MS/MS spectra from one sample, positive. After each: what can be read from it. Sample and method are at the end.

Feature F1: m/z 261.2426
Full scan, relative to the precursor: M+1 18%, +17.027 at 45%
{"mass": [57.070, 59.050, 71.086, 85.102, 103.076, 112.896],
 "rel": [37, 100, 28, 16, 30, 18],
 "label": ["C4H9+", "C3H7O+", "C5H11+ (loss of C10H22O3)", "C6H13+ (loss of C9H20O3)", "C5H11O2+ (loss of C10H22O)", ""]}
Assignment: Ion C15H33O3+, likely [M+H]+ of C15H32O3; structure open. Likely class: Organooxygen compounds. Confidence 0.97. Retention time: 19.4 min. Collision energy 35.
Candidates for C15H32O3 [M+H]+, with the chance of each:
  0.45 1-[2-(2-methoxyethoxy)ethoxy]decane, CCCCCCCCCCOCCOCCOC
  0.55 not listed

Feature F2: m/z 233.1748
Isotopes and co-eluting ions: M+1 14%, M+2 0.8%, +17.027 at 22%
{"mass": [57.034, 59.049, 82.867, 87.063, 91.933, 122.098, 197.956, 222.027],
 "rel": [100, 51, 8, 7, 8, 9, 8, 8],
 "label": ["C3H5O+ (loss of C9H20O3)", "C3H7O+ (loss of C9H18O3)", "", "", "", "", "", ""]}
Assignment: Ion formula C12H25O4+; adduct and structure open. Confidence 0.92. Retention time: 19.4 min. Collision energy 35.
Candidates, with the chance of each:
  0.11 Tetrapropylene glycol, CC(O)COC(C)COC(C)COC(C)CO as [M+H-H2O]+
  0.04 3-[3-(3-prop-2-enoxypropoxy)propoxy]propan-1-ol, C=CCOCCCOCCCOCCCO as [M+H]+
  0.85 not listed

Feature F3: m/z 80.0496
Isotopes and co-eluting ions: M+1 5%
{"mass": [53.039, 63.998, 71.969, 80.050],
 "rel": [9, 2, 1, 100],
 "label": ["C4H5+ (loss of HCN)", "", "", "precursor"]}
Assignment: Ion formula C5H6N+; adduct and structure open. Possibly formed in the source. Confidence 1.00. Retention time: 19.4 min. Collision energy 35.

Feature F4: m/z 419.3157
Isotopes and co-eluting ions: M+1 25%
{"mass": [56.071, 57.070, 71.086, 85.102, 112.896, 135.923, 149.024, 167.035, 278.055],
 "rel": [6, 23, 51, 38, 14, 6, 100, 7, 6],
 "label": ["", "C4H9+", "C5H11+", "C6H13+", "", "", "C8H5O3+", "C8H7O4+", ""]}
Assignment: Precursor ion composition C26H43O4+; no structure assigned. Retention time: 19.4 min. Collision energy 35.

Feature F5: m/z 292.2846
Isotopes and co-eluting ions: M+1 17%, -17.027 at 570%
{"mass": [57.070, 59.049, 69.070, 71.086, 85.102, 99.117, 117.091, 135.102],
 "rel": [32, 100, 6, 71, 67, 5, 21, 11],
 "label": ["C4H9+", "C3H7O+", "C5H9+", "C5H11+", "C6H13+", "C7H15+ (loss of C9H23NO3)", "C6H13O2+ (loss of C10H25NO)", "C6H15O3+ (loss of C10H23N)"]}
Assignment: Ion C16H38NO3+, likely [M+NH4]+ of C16H34O3; structure open. Confidence 0.95. Retention time: 19.4 min. Collision energy 35.

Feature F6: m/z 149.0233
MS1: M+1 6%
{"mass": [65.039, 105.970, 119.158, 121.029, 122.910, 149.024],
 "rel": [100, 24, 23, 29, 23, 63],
 "label": ["C5H5+ (loss of C3O3)", "", "", "C7H5O2+ (loss of CO)", "", "precursor"]}
Assignment: Ion formula C8H5O3+; adduct and structure open. Possibly formed in the source. Confidence 1.00. Retention time: 19.4 min. Collision energy 35.

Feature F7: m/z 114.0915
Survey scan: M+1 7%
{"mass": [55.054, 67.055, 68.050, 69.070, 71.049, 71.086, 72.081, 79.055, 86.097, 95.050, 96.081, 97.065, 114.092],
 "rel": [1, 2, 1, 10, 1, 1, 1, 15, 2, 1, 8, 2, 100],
 "label": ["C4H7+ (loss of C2H5NO)", "C5H7+ (loss of CH5NO)", "C4H6N+ (loss of C2H6O)", "C5H9+ (loss of CH3NO)", "C4H7O+ (loss of C2H5N)", "C5H11+ (loss of HNCO)", "C4H10N+ (loss of C2H2O)", "C6H7+ (loss of H2O + NH3)", "C5H12N+ (loss of CO)", "", "C6H10N+ (loss of H2O)", "C6H9O+ (loss of NH3)", "precursor"]}
Assignment: Ion formula C6H12NO+; adduct and structure open. Confidence 1.00. Retention time: 19.4 min. Collision energy 35.

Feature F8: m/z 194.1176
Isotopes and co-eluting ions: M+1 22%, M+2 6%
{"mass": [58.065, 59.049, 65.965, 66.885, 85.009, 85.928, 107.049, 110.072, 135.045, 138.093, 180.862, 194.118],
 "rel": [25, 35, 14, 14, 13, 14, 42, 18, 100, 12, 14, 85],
 "label": ["C3H8N+ (loss of C8H8O2)", "C3H7O+ (loss of C8H9NO)", "", "", "", "", "C7H7O+ (loss of C4H9NO)", "", "C8H7O2+ (loss of C3H9N)", "C8H12NO+ (loss of C3H4O)", "", "precursor"]}
Assignment: Ion formula C11H16NO2+; adduct and structure open. Confidence 1.00. Retention time: 19.5 min. Collision energy 35.
Candidates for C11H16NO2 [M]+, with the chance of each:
  0.33 (4-carboxyphenyl)methyl-trimethylazanium, C[N+](C)(C)Cc1ccc(C(=O)O)cc1
  0.67 not listed

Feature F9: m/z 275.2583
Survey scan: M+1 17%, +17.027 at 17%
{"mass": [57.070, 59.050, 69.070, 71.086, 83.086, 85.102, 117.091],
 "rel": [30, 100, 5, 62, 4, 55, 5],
 "label": ["C4H9+", "C3H7O+", "C5H9+", "C5H11+", "C6H11+ (loss of C10H24O3)", "C6H13+ (loss of C10H22O3)", "C6H13O2+ (loss of C10H22O)"]}
Assignment: Ion C16H35O3+, likely [M+H]+ of C16H34O3; structure open. Confidence 0.99. Retention time: 19.5 min. Collision energy 35.
Candidates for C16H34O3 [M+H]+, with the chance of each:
  0.11 1-(1-decoxypropan-2-yloxy)propan-2-ol, CCCCCCCCCCOCC(C)OCC(C)O
  0.08 CC(C)CCCC(C)CCOCC(C)OCC(C)O (in silico)
  0.81 not listed

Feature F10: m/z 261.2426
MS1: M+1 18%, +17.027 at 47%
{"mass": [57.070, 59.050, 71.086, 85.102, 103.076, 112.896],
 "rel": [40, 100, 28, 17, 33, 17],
 "label": ["C4H9+", "C3H7O+", "C5H11+ (loss of C10H22O3)", "C6H13+ (loss of C9H20O3)", "C5H11O2+ (loss of C10H22O)", ""]}
Assignment: Ion C15H33O3+, likely [M+H]+ of C15H32O3; structure open. Likely class: Organooxygen compounds. Confidence 0.97. Retention time: 19.5 min. Collision energy 35.
Candidates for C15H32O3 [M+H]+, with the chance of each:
  0.45 1-[2-(2-methoxyethoxy)ethoxy]decane, CCCCCCCCCCOCCOCCOC
  0.55 not listed

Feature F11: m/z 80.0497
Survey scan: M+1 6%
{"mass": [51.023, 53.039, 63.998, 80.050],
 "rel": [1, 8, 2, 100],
 "label": ["C4H3+ (loss of CH3N)", "C4H5+ (loss of HCN)", "", "precursor"]}
Assignment: Ion formula C5H6N+; adduct and structure open. Possibly formed in the source. Confidence 1.00. Retention time: 19.5 min. Collision energy 35.

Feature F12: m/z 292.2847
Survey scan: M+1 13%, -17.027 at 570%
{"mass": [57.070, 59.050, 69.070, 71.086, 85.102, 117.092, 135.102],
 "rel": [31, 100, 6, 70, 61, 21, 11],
 "label": ["C4H9+", "C3H7O+", "C5H9+", "C5H11+", "C6H13+", "C6H13O2+ (loss of C10H25NO)", "C6H15O3+ (loss of C10H23N)"]}
Assignment: Ion C16H38NO3+, likely [M+NH4]+ of C16H34O3; structure open. Confidence 0.95. Retention time: 19.5 min. Collision energy 35.

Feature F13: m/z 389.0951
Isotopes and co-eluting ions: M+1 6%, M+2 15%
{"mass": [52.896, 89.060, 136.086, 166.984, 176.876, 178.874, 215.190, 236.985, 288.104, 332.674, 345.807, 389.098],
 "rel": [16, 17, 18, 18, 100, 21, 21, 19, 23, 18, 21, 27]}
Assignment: No annotation. Retention time: 19.5 min. Collision energy 35.

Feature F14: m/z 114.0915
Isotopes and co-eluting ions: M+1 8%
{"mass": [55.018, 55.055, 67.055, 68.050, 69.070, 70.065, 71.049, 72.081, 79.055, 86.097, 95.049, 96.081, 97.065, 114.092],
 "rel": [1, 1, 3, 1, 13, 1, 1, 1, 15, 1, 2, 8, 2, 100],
 "label": ["C3H3O+ (loss of C3H9N)", "C4H7+ (loss of C2H5NO)", "C5H7+ (loss of CH5NO)", "C4H6N+ (loss of C2H6O)", "C5H9+ (loss of CH3NO)", "C4H8N+ (loss of C2H4O)", "C4H7O+ (loss of C2H5N)", "C4H10N+ (loss of C2H2O)", "C6H7+ (loss of H2O + NH3)", "C5H12N+ (loss of CO)", "", "C6H10N+ (loss of H2O)", "C6H9O+ (loss of NH3)", "precursor"]}
Assignment: Ion formula C6H12NO+; adduct and structure open. Confidence 1.00. Retention time: 19.5 min. Collision energy 35.

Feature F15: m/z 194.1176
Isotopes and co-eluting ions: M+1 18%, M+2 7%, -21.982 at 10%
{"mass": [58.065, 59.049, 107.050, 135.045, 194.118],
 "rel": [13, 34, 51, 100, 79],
 "label": ["C3H8N+ (loss of C8H8O2)", "C3H7O+ (loss of C8H9NO)", "C7H7O+ (loss of C4H9NO)", "C8H7O2+ (loss of C3H9N)", "precursor"]}
Assignment: Ion formula C11H16NO2+; adduct and structure open. Confidence 1.00. Retention time: 19.5 min. Collision energy 35.
Candidates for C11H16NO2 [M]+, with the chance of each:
  0.33 (4-carboxyphenyl)methyl-trimethylazanium, C[N+](C)(C)Cc1ccc(C(=O)O)cc1
  0.67 not listed

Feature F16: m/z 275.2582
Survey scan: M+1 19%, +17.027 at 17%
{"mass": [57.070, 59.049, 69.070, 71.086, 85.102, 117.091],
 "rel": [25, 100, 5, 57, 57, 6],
 "label": ["C4H9+", "C3H7O+", "C5H9+", "C5H11+", "C6H13+ (loss of C10H22O3)", "C6H13O2+ (loss of C10H22O)"]}
Assignment: Ion C16H35O3+, likely [M+H]+ of C16H34O3; structure open. Confidence 0.99. Retention time: 19.5 min. Collision energy 35.
Candidates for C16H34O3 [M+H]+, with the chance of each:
  0.11 1-(1-decoxypropan-2-yloxy)propan-2-ol, CCCCCCCCCCOCC(C)OCC(C)O
  0.08 CC(C)CCCC(C)CCOCC(C)OCC(C)O (in silico)
  0.81 not listed

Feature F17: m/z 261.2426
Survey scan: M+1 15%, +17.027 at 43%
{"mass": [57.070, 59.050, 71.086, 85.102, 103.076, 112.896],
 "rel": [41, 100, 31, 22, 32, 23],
 "label": ["C4H9+", "C3H7O+", "C5H11+ (loss of C10H22O3)", "C6H13+ (loss of C9H20O3)", "C5H11O2+ (loss of C10H22O)", ""]}
Assignment: Ion C15H33O3+, likely [M+H]+ of C15H32O3; structure open. Confidence 0.97. Retention time: 19.6 min. Collision energy 35.
Candidates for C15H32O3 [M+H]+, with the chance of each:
  0.45 1-[2-(2-methoxyethoxy)ethoxy]decane, CCCCCCCCCCOCCOCCOC
  0.55 not listed

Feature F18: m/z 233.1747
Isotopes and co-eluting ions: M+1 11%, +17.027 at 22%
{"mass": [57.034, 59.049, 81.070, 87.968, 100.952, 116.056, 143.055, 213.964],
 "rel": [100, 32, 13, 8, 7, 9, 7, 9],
 "label": ["C3H5O+ (loss of C9H20O3)", "C3H7O+ (loss of C9H18O3)", "C6H9+ (loss of C6H16O4)", "", "", "", "", ""]}
Assignment: Ion formula C12H25O4+; adduct and structure open. Confidence 0.98. Retention time: 19.6 min. Collision energy 35.
Candidates, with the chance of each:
  0.05 C=CCOCC(C)OCC(C)OCC(C)O as [M+H]+
  0.05 Tetrapropylene glycol, CC(O)COC(C)COC(C)COC(C)CO as [M+H-H2O]+
  0.90 not listed

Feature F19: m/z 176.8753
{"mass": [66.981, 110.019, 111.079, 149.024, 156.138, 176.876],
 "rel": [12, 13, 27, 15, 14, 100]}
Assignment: No annotation. Retention time: 19.6 min. Collision energy 35.

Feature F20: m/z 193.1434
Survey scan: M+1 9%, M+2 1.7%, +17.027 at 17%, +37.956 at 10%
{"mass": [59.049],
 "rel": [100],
 "label": ["C3H7O+ (loss of C6H14O3)"]}
Assignment: Ion formula C9H21O4+; adduct and structure open. Confidence 0.96. Retention time: 19.6 min. Collision energy 35.

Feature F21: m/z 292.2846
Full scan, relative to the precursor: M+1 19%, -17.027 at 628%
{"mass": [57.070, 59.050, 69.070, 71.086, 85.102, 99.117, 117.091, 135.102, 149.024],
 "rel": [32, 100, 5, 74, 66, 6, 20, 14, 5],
 "label": ["C4H9+", "C3H7O+", "C5H9+", "C5H11+", "C6H13+", "C7H15+ (loss of C9H23NO3)", "C6H13O2+ (loss of C10H25NO)", "C6H15O3+ (loss of C10H23N)", ""]}
Assignment: Ion C16H38NO3+, likely [M+NH4]+ of C16H34O3; structure open. Confidence 0.95. Retention time: 19.6 min. Collision energy 35.

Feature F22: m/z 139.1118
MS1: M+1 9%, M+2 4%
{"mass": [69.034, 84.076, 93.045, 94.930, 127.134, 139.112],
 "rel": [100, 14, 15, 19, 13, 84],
 "label": ["C4H5O+ (loss of C5H10)", "", "", "", "", "precursor"]}
Assignment: Ion formula C9H15O+; adduct and structure open. Confidence 1.00. Retention time: 19.6 min. Collision energy 35.
Candidates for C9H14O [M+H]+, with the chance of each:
  0.34 Isophorone, CC1=CC(=O)CC(C)(C)C1
  0.66 not listed

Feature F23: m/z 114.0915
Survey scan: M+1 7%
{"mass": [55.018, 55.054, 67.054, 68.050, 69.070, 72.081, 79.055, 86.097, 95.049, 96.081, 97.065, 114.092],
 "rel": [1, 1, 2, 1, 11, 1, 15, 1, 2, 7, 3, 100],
 "label": ["C3H3O+ (loss of C3H9N)", "C4H7+ (loss of C2H5NO)", "C5H7+ (loss of CH5NO)", "C4H6N+ (loss of C2H6O)", "C5H9+ (loss of CH3NO)", "C4H10N+ (loss of C2H2O)", "C6H7+ (loss of H2O + NH3)", "C5H12N+ (loss of CO)", "", "C6H10N+ (loss of H2O)", "C6H9O+ (loss of NH3)", "precursor"]}
Assignment: Ion formula C6H12NO+; adduct and structure open. Confidence 1.00. Retention time: 19.6 min. Collision energy 35.

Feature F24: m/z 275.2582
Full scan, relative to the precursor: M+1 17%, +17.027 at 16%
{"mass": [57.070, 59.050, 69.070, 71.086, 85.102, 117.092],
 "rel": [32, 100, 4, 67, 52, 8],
 "label": ["C4H9+", "C3H7O+", "C5H9+", "C5H11+", "C6H13+ (loss of C10H22O3)", "C6H13O2+ (loss of C10H22O)"]}
Assignment: Ion C16H35O3+, likely [M+H]+ of C16H34O3; structure open. Confidence 0.99. Retention time: 19.6 min. Collision energy 35.
Candidates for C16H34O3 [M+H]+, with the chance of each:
  0.11 1-(1-decoxypropan-2-yloxy)propan-2-ol, CCCCCCCCCCOCC(C)OCC(C)O
  0.08 CC(C)CCCC(C)CCOCC(C)OCC(C)O (in silico)
  0.81 not listed

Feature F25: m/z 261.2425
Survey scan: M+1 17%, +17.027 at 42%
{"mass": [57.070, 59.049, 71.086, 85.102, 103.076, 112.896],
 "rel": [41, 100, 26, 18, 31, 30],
 "label": ["C4H9+", "C3H7O+", "C5H11+ (loss of C10H22O3)", "C6H13+ (loss of C9H20O3)", "C5H11O2+ (loss of C10H22O)", ""]}
Assignment: Ion C15H33O3+, likely [M+H]+ of C15H32O3; structure open. Likely class: Organooxygen compounds. Confidence 0.97. Retention time: 19.6 min. Collision energy 35.
Candidates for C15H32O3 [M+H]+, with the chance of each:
  0.45 1-[2-(2-methoxyethoxy)ethoxy]decane, CCCCCCCCCCOCCOCCOC
  0.55 not listed

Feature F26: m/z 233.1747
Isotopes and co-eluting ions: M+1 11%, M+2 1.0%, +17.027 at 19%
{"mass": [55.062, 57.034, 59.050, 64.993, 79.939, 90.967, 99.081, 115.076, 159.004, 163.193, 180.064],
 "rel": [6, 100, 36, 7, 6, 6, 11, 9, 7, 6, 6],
 "label": ["", "C3H5O+ (loss of C9H20O3)", "C3H7O+ (loss of C9H18O3)", "", "", "", "C6H11O+ (loss of C6H14O3)", "C6H11O2+ (loss of C6H14O2)", "", "", ""]}
Assignment: Ion formula C12H25O4+; adduct and structure open. Confidence 0.99. Retention time: 19.6 min. Collision energy 35.
Candidates, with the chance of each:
  0.15 C=CCOCC(C)OCC(C)OCC(C)O as [M+H]+
  0.05 Tetrapropylene glycol, CC(O)COC(C)COC(C)COC(C)CO as [M+H-H2O]+
  0.80 not listed

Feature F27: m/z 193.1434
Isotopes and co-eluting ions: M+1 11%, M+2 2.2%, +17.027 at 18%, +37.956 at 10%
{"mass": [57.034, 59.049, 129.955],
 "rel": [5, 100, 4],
 "label": ["C3H5O+ (loss of C6H16O3)", "C3H7O+ (loss of C6H14O3)", ""]}
Assignment: Ion formula C9H21O4+; adduct and structure open. Confidence 0.94. Retention time: 19.7 min. Collision energy 35.
Candidates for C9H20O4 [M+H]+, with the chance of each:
  0.26 2-[2-(2-hydroxypropoxy)propoxy]propan-1-ol, CC(O)COC(C)COC(C)CO
  0.12 3-[3-(3-hydroxypropoxy)propoxy]propan-1-ol, OCCCOCCCOCCCO
  0.03 CC(CO)OCCCOCCCO (in silico)
  0.59 not listed

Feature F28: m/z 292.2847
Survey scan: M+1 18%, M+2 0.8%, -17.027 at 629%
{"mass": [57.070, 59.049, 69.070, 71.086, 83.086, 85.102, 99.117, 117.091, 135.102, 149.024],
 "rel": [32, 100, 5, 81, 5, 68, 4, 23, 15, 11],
 "label": ["C4H9+", "C3H7O+", "C5H9+", "C5H11+", "C6H11+", "C6H13+", "C7H15+ (loss of C9H23NO3)", "C6H13O2+ (loss of C10H25NO)", "C6H15O3+ (loss of C10H23N)", ""]}
Assignment: Ion C16H38NO3+, likely [M+NH4]+ of C16H34O3; structure open. Confidence 0.95. Retention time: 19.7 min. Collision energy 35.

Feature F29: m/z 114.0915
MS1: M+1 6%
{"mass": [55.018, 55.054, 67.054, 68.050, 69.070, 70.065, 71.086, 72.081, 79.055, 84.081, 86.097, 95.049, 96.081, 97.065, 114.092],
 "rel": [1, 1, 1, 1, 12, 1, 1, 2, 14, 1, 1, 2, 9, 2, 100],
 "label": ["C3H3O+ (loss of C3H9N)", "C4H7+ (loss of C2H5NO)", "C5H7+ (loss of CH5NO)", "C4H6N+ (loss of C2H6O)", "C5H9+ (loss of CH3NO)", "C4H8N+ (loss of C2H4O)", "C5H11+ (loss of HNCO)", "C4H10N+ (loss of C2H2O)", "C6H7+ (loss of H2O + NH3)", "C5H10N+ (loss of CH2O)", "C5H12N+ (loss of CO)", "", "C6H10N+ (loss of H2O)", "C6H9O+ (loss of NH3)", "precursor"]}
Assignment: Ion formula C6H12NO+; adduct and structure open. Confidence 1.00. Retention time: 19.7 min. Collision energy 35.

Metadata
Organism or sample type: Vibrio cholerae
Acquired on: Thermo Fusion Orbitrap
Study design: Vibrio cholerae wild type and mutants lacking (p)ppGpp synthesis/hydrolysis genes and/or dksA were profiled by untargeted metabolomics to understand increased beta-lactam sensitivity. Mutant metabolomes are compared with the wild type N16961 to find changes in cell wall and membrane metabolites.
Method: hilic pos
Material: bacterial cells
Strain: N16961 background
Dataset: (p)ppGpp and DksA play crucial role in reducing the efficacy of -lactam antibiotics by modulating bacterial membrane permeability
